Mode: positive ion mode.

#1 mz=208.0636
strong (>30%): 119.0160 [C4H7O2S+ loss of C3H7NO2] 191.0370 [C7H11O4S+ loss of NH3]
medium (5-30%): 69.0337 [C4H5O+] 73.0108 [C3H5S+] 87.0440 [C4H7O2+] 101.0055 [C4H5OS+] 102.0548 [C4H8NO2+] 105.0004 [C3H5O2S+]
weak (<5%): 58.9954 76.0216 86.9899 [C3H3OS+] 144.0477 144.0652 162.0573 [C6H12NO2S+ loss of CH2O2] 163.0058 [C5H7O4S+ loss of C2H7N] 190.0515 208.0636 [C7H14NO4S+ (precursor)]
Annotation: The ion is C7H14NO4S+. Estimated probability 1.00. Retention time: 0.4 min.

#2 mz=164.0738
strong (>30%): 119.0160 [C4H7O2S+ loss of C2H7N] 147.0473 [C6H11O2S+ loss of NH3]
medium (5-30%): 61.0110 [C2H5S+] 87.0440 [C4H7O2+ loss of C2H7NS] 101.0055 [C4H5OS+ loss of C2H9NO]
weak (<5%): 73.0108 105.0368 148.0507
Annotation: The ion is C6H14NO2S+. Estimated probability 1.00. Retention time: 0.4 min.

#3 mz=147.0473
strong (>30%): 61.0110 [C2H5S+ loss of C4H6O2] 86.0601 87.0440 [C4H7O2+ loss of C2H4S] 119.0160 [C4H7O2S+ loss of C2H4]
medium (5-30%): 69.0337 [C4H5O+ loss of C2H6OS] 73.0108 [C3H5S+ loss of C3H6O2] 101.0055 [C4H5OS+ loss of C2H6O] 104.0705 147.0472 [C6H11O2S+ (precursor)]
weak (<5%): 84.0445 105.0368 130.0498
Annotation: The ion is C6H11O2S+. Another ion of the same compound would help confirm this. Estimated probability 0.98. Retention time: 0.4 min.

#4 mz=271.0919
strong (>30%): 139.0501 [C6H7N2O2+]
medium (5-30%): 100.0756 [C5H10NO+] 140.0341 [C6H6NO3+] 169.1335
weak (<5%): 57.0339 73.0286 85.0284 115.0389 133.0494 [C5H9O4+] 271.0935 [C11H15N2O6+ (precursor)]
Annotation: Ion C11H15N2O6+, likely [M+H]+ of C11H14N2O6; structure open. Estimated probability 0.84. Retention time: 0.4 min.
Possible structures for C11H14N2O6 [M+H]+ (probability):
  1 Beta-ribofuranosylpyridin-4-one 3-carboxamide, NC(=O)c1cn(C2OC(CO)C(O)C2O)ccc1=O (0.14)
  NC(=O)c1cccn(C2OC(CO)C(O)C2O)c1=O (0.06)
  something else (0.80)

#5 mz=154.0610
strong (>30%): 112.0505 [C4H6N3O+ loss of C2H2O]
medium (5-30%): 84.0808
weak (<5%): 110.0599 113.0538 126.0549 136.0393
Annotation: Ion C6H8N3O2+, likely [M+H]+ of C6H7N3O2; structure open. Estimated probability 0.95. Retention time: 0.5 min.
Possible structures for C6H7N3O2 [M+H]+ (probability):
  N-(2-oxo-1H-pyrimidin-6-yl)acetamide, CC(=O)Nc1ccnc(=O)[nH]1 (0.48)
  something else (0.52)

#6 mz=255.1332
strong (>30%): 81.0699 [C6H9+] 84.0444 [C4H6NO+] 101.0708 [C4H9N2O+] 109.0283 109.0647 [C7H9O+] 129.0657 [C5H9N2O2+] 130.0497 [C5H8NO3+]
medium (5-30%): 81.0336 83.0604 [C4H7N2+] 85.0284 [C4H5O2+] 112.0368 126.0548 126.0911 [C7H12NO+] 142.0861 147.0762 [C5H11N2O3+] 255.1333 [C12H19N2O4+ (precursor)]
weak (<5%): 114.0661 238.1065 [C12H16NO4+ loss of NH3]
Annotation: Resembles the [M+H]+ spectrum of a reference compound (CCCC=CC(=O)NC(CCC(N)=O)C(=O)O, m/z 243.1339); the precursor differs by +C. (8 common, 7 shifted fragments) Formula C12H18N2O4, [M+H]+. The scaffold is a hypothesis. Retention time: 0.5 min.

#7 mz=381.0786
strong (>30%): 136.0618 205.0471 [C9H10NaO4+]
medium (5-30%): 114.0660 129.0545 [C6H9O3+] 156.0766 181.0105 [C6H6NaO5+] 196.0968 199.0212 [C6H8NaO6+] 206.0494 381.0776 [C15H18NaO10+ (precursor)]
weak (<5%): 61.0400 85.0285 110.0712 130.0497 189.0759 198.1240 207.1124
Annotation: Ion C15H18NaO10+, likely [M+Na]+ of C15H18O10; structure open. Estimated probability 0.99. Retention time: 0.6 min.

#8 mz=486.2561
strong (>30%): 84.0808 [C5H10N+] 129.1021 [C6H13N2O+]
medium (5-30%): 84.0445 [C4H6NO+] 132.0655 [C5H10NO3+] 147.1128 [C6H15N2O2+] 175.1220 [C11H15N2+] 207.1097 240.1339 [C11H18N3O3+] 246.1816 [C11H24N3O3+] 486.2561 [C21H36N5O8+ (precursor)]
weak (<5%): 72.0810 120.0805 148.1122 [C10H14N+] 213.0484 229.1545 [C11H21N2O3+] 237.1229 387.1879 412.1117
Annotation: The ion is C21H36N5O8+. Estimated probability 0.91. Retention time: 0.7 min.

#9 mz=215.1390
strong (>30%): 70.0654 [C4H8N+] 72.0810 [C4H10N+]
medium (5-30%): 81.0699 [C6H9+] 87.0439 [C4H7O2+] 95.0853 [C7H11+] 100.0757 [C5H10NO+] 109.0649 [C7H9O+] 123.0802 [C8H11O+ loss of C2H8N2O2] 124.0753 [C7H10NO+ loss of C3H9NO2] 130.0498 [C5H8NO3+ loss of C5H11N] 137.0596 [C8H9O2+ loss of C2H10N2O] 137.0709 [C7H9N2O+ loss of C3H10O2] 151.0754 [C9H11O2+ loss of CH8N2O] 152.1068 [C9H14NO+ loss of CH5NO2] 155.0703 [C8H11O3+ loss of C2H8N2] 170.1174 [C9H16NO2+ loss of CH3NO] 179.0687 215.1395 [C10H19N2O3+ (precursor)]
Annotation: Ion C10H19N2O3+, likely [M+H]+ of C10H18N2O3; structure open. Estimated probability 0.96. Retention time: 0.8 min.

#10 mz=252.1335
strong (>30%): 110.0712 [C5H8N3+] 156.0767 [C6H10N3O2+ loss of C6H8O]
medium (5-30%): 69.0702 [C5H9+] 87.0441 [C4H7O2+] 89.0597 103.0389 [C4H7O3+] 133.0858 206.1288 [C11H16N3O+ loss of CH2O2] 252.1348 [C12H18N3O3+ (precursor)]
weak (<5%): 95.0602 121.0858 131.0701 211.0571 234.1251
Annotation: Ion C12H18N3O3+, likely [M+H]+ of C12H17N3O3; structure open. Class: Carboxylic acids and derivatives. Estimated probability 0.98. Retention time: 0.8 min.
Possible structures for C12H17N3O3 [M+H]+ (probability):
  CCCC=CC(=O)NC(Cc1cnc[nH]1)C(=O)O (in silico) (0.17)
  something else (0.83)

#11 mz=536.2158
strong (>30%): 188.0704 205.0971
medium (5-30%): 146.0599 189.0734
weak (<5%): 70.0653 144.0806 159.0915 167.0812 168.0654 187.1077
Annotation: Unknown. Retention time: 0.9 min.

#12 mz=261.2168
strong (>30%): 84.0808 [C5H10N+] 86.0964 [C5H12N+] 130.0862 [C6H12NO2+] 197.1282 245.0919 261.2169 [C13H29N2O3+ (precursor)]
medium (5-30%): 61.0400 84.0444 [C4H6NO+] 114.1278 [C7H16N+] 128.1069 [C7H14NO+] 130.0499 [C5H8NO3+] 132.1019 [C6H14NO2+] 162.0220 175.0865 198.1123 198.1851 [C12H24NO+ loss of CH5NO2] 202.1435 [C10H20NO3+ loss of C3H9N] 203.0815
Annotation: The ion is C13H29N2O3+. Estimated probability 0.98. Retention time: 1.1 min.

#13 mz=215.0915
strong (>30%): 72.0810 137.0596 [C8H9O2+ loss of C2H6O3] 151.0753 [C9H11O2+ loss of CH2O2 + H2O] 155.0702 [C8H11O3+ loss of C2H4O2]
medium (5-30%): 81.0699 [C6H9+] 85.0283 [C4H5O2+] 87.0441 [C4H7O2+] 91.0542 [C7H7+] 95.0855 [C7H11+] 105.0698 [C8H9+] 107.0491 [C7H7O+] 109.0647 [C7H9O+] 123.0803 [C8H11O+ loss of C2H4O4] 128.1069 133.0646 [C9H9O+ loss of CH6O4] 169.0854 [C9H13O3+ loss of CH2O2] 179.0697 [C10H11O3+ loss of 2 H2O] 197.0803 [C10H13O4+ loss of H2O]
Annotation: The ion is C10H15O5+. Estimated probability 0.93. Retention time: 1.1 min.

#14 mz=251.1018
strong (>30%): 86.0601 [C4H8NO+] 91.0543 [C7H7+] 105.0335 [C7H5O+]
medium (5-30%): 72.0809 [C4H10N+] 76.0217 84.0445 [C4H6NO+] 88.0392 [C3H6NO2+] 113.0595 [C6H9O2+] 122.0271 122.0600 [C7H8NO+] 123.0802 [C8H11O+] 129.0658 [C5H9N2O2+] 137.0594 [C8H9O2+] 173.0808 [C8H13O4+ loss of C4H2N2] 209.1166 233.0904 234.0753 [C12H12NO4+ loss of NH3] 251.1032 [C12H15N2O4+ (precursor)]
Annotation: Best ion formula, uncertain: C12H15N2O4+. Estimated probability 0.87. Retention time: 1.2 min.
Possible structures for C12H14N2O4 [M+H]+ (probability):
  5-amino-2-benzamido-5-oxopentanoic acid, NC(=O)CCC(NC(=O)c1ccccc1)C(=O)O (0.11)
  5-amino-4-benzamido-5-oxopentanoic acid, NC(=O)C(CCC(=O)O)NC(=O)c1ccccc1 (0.04)
  something else (0.85)

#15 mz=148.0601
strong (>30%): 84.0444 [C4H6NO+ loss of CH2O2 + H2O] 130.0499 [C5H8NO3+ loss of H2O]
medium (5-30%): 61.0110 84.0808 86.0600 [C4H8NO+ loss of CH2O3] 87.0439 [C4H7O2+ loss of CH3NO2] 87.0634 102.0549 [C4H8NO2+ loss of CH2O2] 105.0335 130.0862
weak (<5%): 69.0338 [C4H5O+ loss of CH5NO3] 71.0495 [C4H7O+ loss of CH3NO3] 85.0479 88.0394 [C3H6NO2+ loss of C2H4O2] 91.0541 103.0541 131.0160 148.0603 [C5H10NO4+ (precursor)]
Annotation: The ion is C5H10NO4+. Estimated probability 1.00. Retention time: 1.3 min.

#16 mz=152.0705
strong (>30%): 110.0600 [C6H8NO+ loss of C2H2O] 152.0704 [C8H10NO2+ (precursor)]
medium (5-30%): 55.0183 [C3H3O+ loss of C5H7NO] 71.0494 [C4H7O+ loss of C4H3NO] 79.0542 [C6H7+ loss of C2H3NO2] 80.0495 [C5H6N+ loss of C3H4O2] 81.0700 [C6H9+ loss of C2HNO2] 93.0699 [C7H9+ loss of CHNO2] 107.0491 [C7H7O+ loss of CH3NO] 107.0855 111.0439 [C6H7O2+ loss of C2H3N] 123.0552 123.0801 124.0754 [C7H10NO+ loss of CO] 125.0959 126.0549 [C6H8NO2+ loss of C2H2] 134.0598 [C8H8NO+ loss of H2O] 135.0804
Annotation: The ion is C8H10NO2+. Estimated probability 1.00. Retention time: 1.4 min.

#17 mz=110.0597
strong (>30%): 110.0600 [C6H8NO+ (precursor)]
medium (5-30%): 55.0547 [C4H7+ loss of C2HNO] 77.0129 82.0652 [C5H8N+ loss of CO] 83.0492 [C5H7O+ loss of HCN] 83.0604
weak (<5%): 55.0183 [C3H3O+ loss of C3H5N] 56.9652 61.0400 65.0389 [C5H5+ loss of CH3NO] 67.0545 [C5H7+ loss of HNCO] 68.0497 [C4H6N+ loss of C2H2O] 69.0339 [C4H5O+ loss of C2H3N] 81.0699 82.0525 86.0181 92.0493 [C6H6N+ loss of H2O] 98.0238
Annotation: The ion is C6H8NO+. Estimated probability 0.98. Retention time: 1.4 min.

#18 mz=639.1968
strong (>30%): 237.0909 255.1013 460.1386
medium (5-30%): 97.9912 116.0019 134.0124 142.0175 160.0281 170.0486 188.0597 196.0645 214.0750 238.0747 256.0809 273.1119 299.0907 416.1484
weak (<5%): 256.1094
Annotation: Unknown. Retention time: 1.4 min.

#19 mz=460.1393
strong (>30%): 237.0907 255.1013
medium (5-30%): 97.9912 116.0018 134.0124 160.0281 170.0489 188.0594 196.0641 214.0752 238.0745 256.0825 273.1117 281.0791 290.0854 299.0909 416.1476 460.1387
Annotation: No annotation. Retention time: 1.4 min.

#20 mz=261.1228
strong (>30%): 261.1229 [C14H17N2O3+ (precursor)]
medium (5-30%): 61.0400 69.0701 [C5H9+] 70.0654 [C4H8N+] 84.0808 [C5H10N+] 86.0964 [C5H12N+] 107.0491 [C7H7O+] 116.0705 [C5H10NO2+] 120.0806 [C8H10N+] 130.0499 [C5H8NO3+] 130.0647 [C9H8N+] 132.1015 136.0756 [C8H10NO+] 158.0600 [C10H8NO+] 160.0756 [C10H10NO+] 175.0865 [C10H11N2O+ loss of C4H6O2] 202.0480 215.1178 [C13H15N2O+ loss of CH2O2]
Annotation: The ion is C14H17N2O3+. Estimated probability 1.00. Retention time: 1.4 min.

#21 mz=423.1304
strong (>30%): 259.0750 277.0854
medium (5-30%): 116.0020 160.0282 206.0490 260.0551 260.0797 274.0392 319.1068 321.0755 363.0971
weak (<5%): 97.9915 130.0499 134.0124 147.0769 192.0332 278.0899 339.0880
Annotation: No confident match or formula. Retention time: 1.6 min.

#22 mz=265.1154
strong (>30%): 130.0498 [C5H8NO3+] 265.1154 [C11H18N2NaO4+ (precursor)]
medium (5-30%): 84.0444 [C4H6NO+] 91.0541 [C7H7+] 123.0527 [C4H8N2NaO+] 129.0656 [C5H9N2O2+] 136.0756 [C8H10NO+] 147.0763 [C5H11N2O3+] 151.0477 [C5H8N2NaO2+] 152.0318 [C5H7NNaO3+] 169.0583 [C5H10N2NaO3+ loss of C6H8O] 248.0892 [C11H15NNaO4+ loss of NH3]
weak (<5%): 72.0810 [C4H10N+] 83.0604 [C4H7N2+] 101.0709 [C4H9N2O+] 110.0710 220.0934 [C10H15NNaO3+ loss of CH3NO] 249.0921
Annotation: Ion C11H18N2NaO4+, likely [M+Na]+ of C11H18N2O4; structure open. Estimated probability 1.00. Retention time: 1.8 min.
Possible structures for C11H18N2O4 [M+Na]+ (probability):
  5-amino-2-(hex-2-enoylamino)-5-oxopentanoic acid, CCCC=CC(=O)NC(CCC(N)=O)C(=O)O (in silico) (0.11)
  something else (0.89)

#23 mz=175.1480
strong (>30%): 69.0701 [C5H9+] 119.0854 [C9H11+ loss of C4H8] 133.1010 [C10H13+ loss of C3H6] 175.1480 [C13H19+ (precursor)]
medium (5-30%): 55.0546 [C4H7+] 61.0110 73.0650 89.9636 97.0648 105.0698 [C8H9+ loss of C5H10] 115.0752 130.0651 147.1169 [C11H15+ loss of C2H4] 158.0600
weak (<5%): 81.0700 [C6H9+ loss of C7H10] 83.0855 [C6H11+ loss of C7H8] 86.0964 95.0855 [C7H11+ loss of C6H8]
Annotation: The ion is C13H19+. Estimated probability 0.98. Retention time: 1.9 min.

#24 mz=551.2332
strong (>30%): 70.0652 [C4H8N+] 116.0704 [C5H10NO2+] 144.0804 [C10H10N+] 156.0810 [C11H10N+] 270.1237 [C15H16N3O2+]
medium (5-30%): 86.0963 [C5H12N+] 120.0808 [C8H10N+] 183.0918 [C12H11N2+] 184.0751 [C12H10NO+] 241.0819 [C10H13N2O5+] 258.1109 274.1098 276.1225 [C15H18NO4+] 292.1168 [C15H18NO5+] 294.1343 [C15H20NO5+] 298.1174 [C16H16N3O3+] 321.1443 [C16H21N2O5+] 400.1500 [C20H22N3O6+]
Annotation: Ion C25H35N4O10+, likely [M+H]+ of C25H34N4O10; structure open. Estimated probability 0.92. Retention time: 2.0 min.

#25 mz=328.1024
strong (>30%): 99.0440 [C5H7O2+] 152.0706 [C8H10NO2+]
medium (5-30%): 73.0286 [C3H5O2+] 85.0284 [C4H5O2+] 89.0597 [C4H9O2+] 117.0545 [C5H9O3+]
weak (<5%): 84.0808 133.0858 [C6H13O3+] 153.0740 161.0810 166.0861
Annotation: The ion is C14H18NO8+. Estimated probability 1.00. Retention time: 2.2 min.

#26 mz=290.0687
strong (>30%): 85.0285 [C4H5O2+] 130.0498 133.0647 [C9H9O+] 147.0804 [C10H11O+] 175.0754 213.0216 [C9H9O4S+ loss of C2H7NO2] 227.0373 [C10H11O4S+ loss of CH5NO2] 273.0423 [C11H13O6S+ loss of NH3]
medium (5-30%): 84.0445 84.0809 129.0656 193.0859 [C11H13O3+ loss of H3NO3S] 214.0249 237.0215 [C11H9O4S+ loss of 2 H2O + NH3] 245.1488 255.0322 [C11H11O5S+ loss of H2O + NH3] 274.0446
weak (<5%): 231.0688 [C10H15O4S+ loss of CHNO2]
Annotation: The ion is C11H16NO6S+. Estimated probability 0.97. Retention time: 2.2 min.

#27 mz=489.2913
strong (>30%): 129.0658 [C5H9N2O2+] 130.0499 [C5H8NO3+] 147.0764 [C5H11N2O3+] 245.1493 [C11H21N2O4+]
medium (5-30%): 83.0605 [C4H7N2+] 84.0445 [C4H6NO+] 86.0965 [C5H12N+] 99.0804 [C6H11O+] 101.0709 [C4H9N2O+] 116.1069 [C6H14NO+] 227.1390 [C11H19N2O3+] 228.1232 [C11H18NO4+]
weak (<5%): 71.0858 [C5H11+] 131.0536 199.1440 210.1481 245.1855 [C12H25N2O3+]
Annotation: The ion is C22H41N4O8+. Class: Carboxylic acids and derivatives. Estimated probability 0.98. Retention time: 2.3 min.
Possible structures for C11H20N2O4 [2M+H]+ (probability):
  hexanoylglutamine, CCCCCC(=O)NC(CCC(N)=O)C(=O)O (0.30)
  isocaproylglutamine, CC(C)CCC(=O)NC(CCC(N)=O)C(=O)O (0.04)
  something else (0.66)

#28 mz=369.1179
strong (>30%): 133.0648 [C9H9O+] 175.0754 [C11H11O2+] 193.0855 [C11H13O3+]
medium (5-30%): 107.0492 [C7H7O+] 130.0652 147.0805 [C10H11O+] 210.0766
weak (<5%): 85.0285 114.0660 126.0216 131.0494 134.0682 161.0596 176.0797 194.0893
Annotation: The ion is C17H21O9+. Estimated probability 1.00. Retention time: 2.3 min.
Possible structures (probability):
  5-(3'-hydroxyphenyl)-gamma-valerolactone-3'-O-glucuronide, O=C1CCC(Cc2cccc(OC3OC(C(=O)O)C(O)C(O)C3O)c2)O1 as [M+H]+ (0.19)
  5-(4'-hydroxyphenyl)-gamma-valerolactone 4'-glucuronide, O=C1CCC(Cc2ccc(OC3OC(C(=O)O)C(O)C(O)C3O)cc2)O1 as [M+H]+ (0.08)
  O=C(CCC(O)Cc1cccc(O)c1)OC1OC(C(=O)O)C(O)C(O)C1O as [M+H-H2O]+ (0.04)
  something else (0.69)

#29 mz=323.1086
strong (>30%): 75.0265 [C3H7S+] 120.0807 [C8H10N+] 192.0511 [C7H14NOS2+] 194.0668 [C7H16NOS2+]
medium (5-30%): 76.0218 [C2H6NS+] 85.0285 [C4H5O2+] 88.0394 [C3H6NO2+] 112.0393 [C5H6NO2+] 112.0757 [C6H10NO+] 118.0320 [C4H8NOS+] 130.0499 [C5H8NO3+] 131.0525 [C6H11OS+] 144.0477 [C6H10NOS+] 146.0633 [C6H12NOS+] 166.0862 [C9H12NO2+] 218.0662 [C9H16NOS2+] 235.0927 [C9H19N2OS2+ loss of C3H4O3] 281.0981 [C10H21N2O3S2+ loss of C2H2O]
Annotation: Ion C12H23N2O4S2+, likely [M+H]+ of C12H22N2O4S2; structure open. Estimated probability 0.99. Retention time: 2.4 min.
Possible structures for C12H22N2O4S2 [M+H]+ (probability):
  CSCCNC(=O)CC(C)SCC(NC(C)=O)C(=O)O (in silico) (0.13)
  something else (0.87)

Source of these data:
Organism: Homo sapiens
Instrument: Q Exactive
Preparation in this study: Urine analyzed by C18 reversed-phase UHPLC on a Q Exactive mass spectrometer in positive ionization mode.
Method: C18 RP-UHPLC positive mode, Q Exactive
Material: urine
Clinical group: type 1 diabetes
Dataset: SEED Grants - - Urine
Accession: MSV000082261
